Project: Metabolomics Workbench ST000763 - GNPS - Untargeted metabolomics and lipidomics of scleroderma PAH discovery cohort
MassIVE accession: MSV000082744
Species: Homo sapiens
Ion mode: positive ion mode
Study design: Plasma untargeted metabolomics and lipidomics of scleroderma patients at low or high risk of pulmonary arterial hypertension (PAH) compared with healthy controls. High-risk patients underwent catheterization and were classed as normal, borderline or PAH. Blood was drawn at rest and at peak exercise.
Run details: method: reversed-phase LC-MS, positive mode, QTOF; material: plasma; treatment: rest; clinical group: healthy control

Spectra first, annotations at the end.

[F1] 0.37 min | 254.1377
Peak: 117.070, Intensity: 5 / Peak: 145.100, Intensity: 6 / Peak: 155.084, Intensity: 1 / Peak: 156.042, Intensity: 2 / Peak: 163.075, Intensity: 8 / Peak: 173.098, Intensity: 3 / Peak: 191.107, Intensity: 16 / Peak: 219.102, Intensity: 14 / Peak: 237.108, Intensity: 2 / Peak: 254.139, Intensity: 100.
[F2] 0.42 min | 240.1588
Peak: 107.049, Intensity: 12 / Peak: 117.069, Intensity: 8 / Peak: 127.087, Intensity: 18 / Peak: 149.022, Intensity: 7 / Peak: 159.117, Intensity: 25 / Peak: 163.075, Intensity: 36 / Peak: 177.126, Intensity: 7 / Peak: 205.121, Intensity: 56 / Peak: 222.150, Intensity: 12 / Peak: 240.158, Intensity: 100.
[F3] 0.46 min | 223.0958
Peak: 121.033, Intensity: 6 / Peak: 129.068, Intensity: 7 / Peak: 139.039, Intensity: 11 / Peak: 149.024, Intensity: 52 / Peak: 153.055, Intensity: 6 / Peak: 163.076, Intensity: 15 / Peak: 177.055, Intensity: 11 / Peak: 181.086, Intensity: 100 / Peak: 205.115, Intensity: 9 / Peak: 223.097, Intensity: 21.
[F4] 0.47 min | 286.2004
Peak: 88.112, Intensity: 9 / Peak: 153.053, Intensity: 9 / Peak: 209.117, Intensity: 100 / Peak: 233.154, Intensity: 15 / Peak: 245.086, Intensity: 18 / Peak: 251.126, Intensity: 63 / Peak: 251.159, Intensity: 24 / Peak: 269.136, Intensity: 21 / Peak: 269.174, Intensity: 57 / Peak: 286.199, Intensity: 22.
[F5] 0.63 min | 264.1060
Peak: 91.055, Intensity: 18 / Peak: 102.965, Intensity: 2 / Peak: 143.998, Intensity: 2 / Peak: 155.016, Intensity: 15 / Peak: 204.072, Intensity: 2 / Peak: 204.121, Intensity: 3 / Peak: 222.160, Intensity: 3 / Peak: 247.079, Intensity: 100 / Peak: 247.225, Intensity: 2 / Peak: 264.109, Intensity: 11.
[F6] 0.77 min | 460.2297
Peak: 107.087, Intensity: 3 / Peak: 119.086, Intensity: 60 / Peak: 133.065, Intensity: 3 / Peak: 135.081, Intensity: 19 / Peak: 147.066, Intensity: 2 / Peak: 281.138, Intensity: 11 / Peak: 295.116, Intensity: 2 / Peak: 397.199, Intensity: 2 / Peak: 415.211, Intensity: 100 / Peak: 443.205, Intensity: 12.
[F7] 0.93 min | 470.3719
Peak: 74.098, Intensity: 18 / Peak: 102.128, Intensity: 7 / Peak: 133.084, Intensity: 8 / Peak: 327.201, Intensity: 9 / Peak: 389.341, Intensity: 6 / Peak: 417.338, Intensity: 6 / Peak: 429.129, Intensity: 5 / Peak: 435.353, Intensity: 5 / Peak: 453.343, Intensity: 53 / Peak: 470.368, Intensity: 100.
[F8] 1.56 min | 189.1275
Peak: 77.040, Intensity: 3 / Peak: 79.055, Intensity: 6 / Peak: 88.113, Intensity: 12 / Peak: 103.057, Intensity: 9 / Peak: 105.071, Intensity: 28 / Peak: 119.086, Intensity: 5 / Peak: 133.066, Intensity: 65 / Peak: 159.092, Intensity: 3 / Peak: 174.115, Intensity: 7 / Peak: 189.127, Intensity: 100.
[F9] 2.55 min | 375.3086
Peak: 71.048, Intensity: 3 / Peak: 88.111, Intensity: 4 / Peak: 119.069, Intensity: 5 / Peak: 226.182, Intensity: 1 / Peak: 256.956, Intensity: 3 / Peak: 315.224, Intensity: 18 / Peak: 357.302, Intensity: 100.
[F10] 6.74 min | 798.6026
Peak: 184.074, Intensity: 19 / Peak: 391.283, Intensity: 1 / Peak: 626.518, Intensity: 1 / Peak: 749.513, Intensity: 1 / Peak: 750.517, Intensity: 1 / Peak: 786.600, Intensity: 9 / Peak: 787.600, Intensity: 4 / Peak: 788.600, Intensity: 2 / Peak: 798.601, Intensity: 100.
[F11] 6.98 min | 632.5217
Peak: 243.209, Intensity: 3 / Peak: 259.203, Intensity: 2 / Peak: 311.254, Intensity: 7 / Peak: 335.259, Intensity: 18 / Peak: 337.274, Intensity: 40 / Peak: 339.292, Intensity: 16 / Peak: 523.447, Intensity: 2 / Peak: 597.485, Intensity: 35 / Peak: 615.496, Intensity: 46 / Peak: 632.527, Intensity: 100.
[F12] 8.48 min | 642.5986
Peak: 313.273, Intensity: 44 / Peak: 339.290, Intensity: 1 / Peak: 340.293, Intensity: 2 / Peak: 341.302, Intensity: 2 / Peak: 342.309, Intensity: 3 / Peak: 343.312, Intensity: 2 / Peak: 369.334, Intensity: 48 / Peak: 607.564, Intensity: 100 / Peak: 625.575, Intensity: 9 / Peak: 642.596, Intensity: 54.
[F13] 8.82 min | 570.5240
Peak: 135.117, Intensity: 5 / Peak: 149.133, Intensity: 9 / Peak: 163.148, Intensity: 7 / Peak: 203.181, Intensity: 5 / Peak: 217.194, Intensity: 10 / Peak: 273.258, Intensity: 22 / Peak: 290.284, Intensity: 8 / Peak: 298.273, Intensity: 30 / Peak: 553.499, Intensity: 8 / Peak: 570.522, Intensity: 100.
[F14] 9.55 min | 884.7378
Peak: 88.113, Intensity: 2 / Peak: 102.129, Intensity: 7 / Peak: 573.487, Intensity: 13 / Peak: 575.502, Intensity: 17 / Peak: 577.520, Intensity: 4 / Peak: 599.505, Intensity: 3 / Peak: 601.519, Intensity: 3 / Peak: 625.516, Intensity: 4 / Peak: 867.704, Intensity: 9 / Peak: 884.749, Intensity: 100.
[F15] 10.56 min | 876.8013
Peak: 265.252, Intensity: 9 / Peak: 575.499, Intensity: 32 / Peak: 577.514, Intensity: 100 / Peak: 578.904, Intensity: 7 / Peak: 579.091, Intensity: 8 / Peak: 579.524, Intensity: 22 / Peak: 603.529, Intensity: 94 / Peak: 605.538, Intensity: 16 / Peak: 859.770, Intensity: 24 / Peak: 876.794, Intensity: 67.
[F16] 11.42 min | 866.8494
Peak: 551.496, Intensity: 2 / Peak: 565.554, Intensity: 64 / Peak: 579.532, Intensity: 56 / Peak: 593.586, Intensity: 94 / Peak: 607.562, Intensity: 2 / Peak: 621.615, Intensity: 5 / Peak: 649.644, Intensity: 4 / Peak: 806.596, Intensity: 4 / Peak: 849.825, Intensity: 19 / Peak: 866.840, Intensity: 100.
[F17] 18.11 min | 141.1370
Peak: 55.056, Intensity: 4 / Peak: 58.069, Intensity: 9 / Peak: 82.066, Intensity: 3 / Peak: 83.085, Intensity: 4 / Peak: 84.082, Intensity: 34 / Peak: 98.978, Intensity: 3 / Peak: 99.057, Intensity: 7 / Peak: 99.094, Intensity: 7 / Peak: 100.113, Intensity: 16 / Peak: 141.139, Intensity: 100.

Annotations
F1 (254.1377): The ion is C13H20NO4+. Estimated probability 1.00.
Peaks: 254.139: precursor; 219.102: C13H15O3+ loss of H2O + NH3; 191.107: C12H15O2+ loss of CH5NO2; 163.075: C10H11O2+ loss of C3H9NO2; 156.042: C7H8O4+•; 145.100: C11H13+; 117.070: C9H9+
F2 (240.1588): The ion is C13H22NO3+.
Peaks: 240.158: precursor; 222.150: C13H20NO2+ loss of H2O; 205.121: C13H17O2+ loss of H2O + NH3; 163.075: C10H11O2+ loss of C3H11NO; 159.117: C12H15+ loss of CH7NO3; 117.069: C9H9+; 107.049: C7H7O+
F3 (223.0958): The ion is C12H15O4+. Estimated probability 1.00.
Candidates for C12H16O5 [M+H-H2O]+, with the chance of each: CMPF, CCCc1oc(CCC(=O)O)c(C(=O)O)c1C (0.30); something else (0.70)
Peaks: 223.097: precursor; 181.086: C10H13O3+ loss of C2H2O; 177.055: C10H9O3+ loss of C2H6O; 163.076: C10H11O2+ loss of C2H4O2; 153.055: C8H9O3+ loss of C4H6O; 149.024: C8H5O3+ loss of C4H10O; 139.039: C7H7O3+ loss of C5H8O
F4 (286.2004): The ion is C15H28NO4+.
Peaks: 286.199: precursor; 269.174: C15H25O4+ loss of NH3; 233.154: C15H21O2+ loss of 2 H2O + NH3; 209.117: C12H17O3+ loss of C3H11NO; 88.112: C5H14N+
F5 (264.1060): The ion is C14H18NO2S+. Estimated probability 0.98.
Peaks: 247.079: C14H15O2S+ loss of NH3; 155.016: C7H7O2S+; 91.055: C7H7+
F6 (460.2297): Ion C25H34NO7+, likely [M+NH4]+ of C25H30O7; structure open. Estimated probability 0.94.
Peaks: 443.205: C25H31O7+ loss of NH3; 415.211: C24H31O6+ loss of CH3NO; 281.138: C15H21O5+; 135.081: C9H11O+; 119.086: C9H11+
F7 (470.3719): Ion C23H52NO8+, likely [M+NH4]+ of C23H48O8; structure open. Likely class: Organooxygen compounds.
Candidates for C23H48O8 [M+NH4]+, with the chance of each: CCCCCCCCCOCCOCCOCCOCCOCCOCCOCCO (0.45); something else (0.55)
Peaks: 470.368: precursor; 453.343: C23H49O8+ loss of NH3; 327.201: C14H31O8+
F8 (189.1275): The ion is C13H17O+.
Candidates for C13H16O [M+H]+, with the chance of each: 1-(4-ethylphenyl)-3-methylbut-2-en-1-one, CCc1ccc(C(=O)C=C(C)C)cc1 (0.12); something else (0.88)
Peaks: 189.127: precursor; 133.066: C9H9O+ loss of C4H8; 119.086: C9H11+ loss of C4H6O; 105.071: C8H9+ loss of C5H8O; 79.055: C6H7+
F9 (375.3086): Ion C21H43O5+, likely [M+H]+ of C21H42O5; structure open. Estimated probability 0.99.
Candidates for C21H42O5 [M+H]+, with the chance of each: [3-hydroxy-2,2-bis(hydroxymethyl)propyl] hexadecanoate, CCCCCCCCCCCCCCCC(=O)OCC(CO)(CO)CO (0.20); something else (0.80)
Peaks: 357.302: C21H41O4+ loss of H2O; 119.069: C5H11O3+
F10 (798.6026): The ion is C45H85NO8P+.
Peaks: 798.601: precursor; 184.074: C5H15NO4P+
F11 (632.5217): The ion is C39H70NO5+.
Peaks: 632.527: precursor; 615.496: C39H67O5+ loss of NH3; 597.485: C39H65O4+ loss of H2O + NH3; 337.274: C21H37O3+; 335.259: C21H35O3+
F12 (642.5986): diacylglycerol; DG 16:0_20:0; C39H76O5; [M+NH4]+.
Peaks: 642.596: precursor; 625.575: C39H77O5+ loss of NH3; 607.564: C39H75O4+ loss of H2O + NH3; 369.334: C23H45O3+; 313.273: C19H37O3+
F13 (570.5240): Level 4: C38H68NO2+.
Peaks: 570.522: precursor; 553.499: C38H65O2+ loss of NH3; 298.273: C18H36NO2+; 290.284: C20H36N+; 273.258: C20H33+; 217.194: C16H25+; 203.181: C15H23+; 163.148: C12H19+; 149.133: C11H17+; 135.117: C10H15+
F14 (884.7378): The ion is C55H98NO7+.
Peaks: 867.704: C55H95O7+ loss of NH3; 625.516: C41H69O4+; 601.519: C39H69O4+; 599.505: C39H67O4+; 577.520: C37H69O4+; 575.502: C37H67O4+; 573.487: C37H65O4+
F15 (876.8013): Level 4: C55H106NO6+.
Peaks: 876.794: precursor; 859.770: C55H103O6+ loss of NH3; 605.538: C38H71NO4+•; 265.252: C18H33O+
F16 (866.8494): Level 3: C55H108O5 | [M+NH4]+ | TG O-52:0 or isomer.
Peaks: 593.586: C39H77O3+; 565.554: C37H73O3+
F17 (141.1370): The ion is C8H17N2+.
Peaks: 141.139: precursor; 100.113: C6H14N+ loss of C2H3N; 84.082: C5H10N+ loss of C3H7N; 83.085: C6H11+ loss of C2H6N2; 82.066: C5H8N+ loss of C3H9N
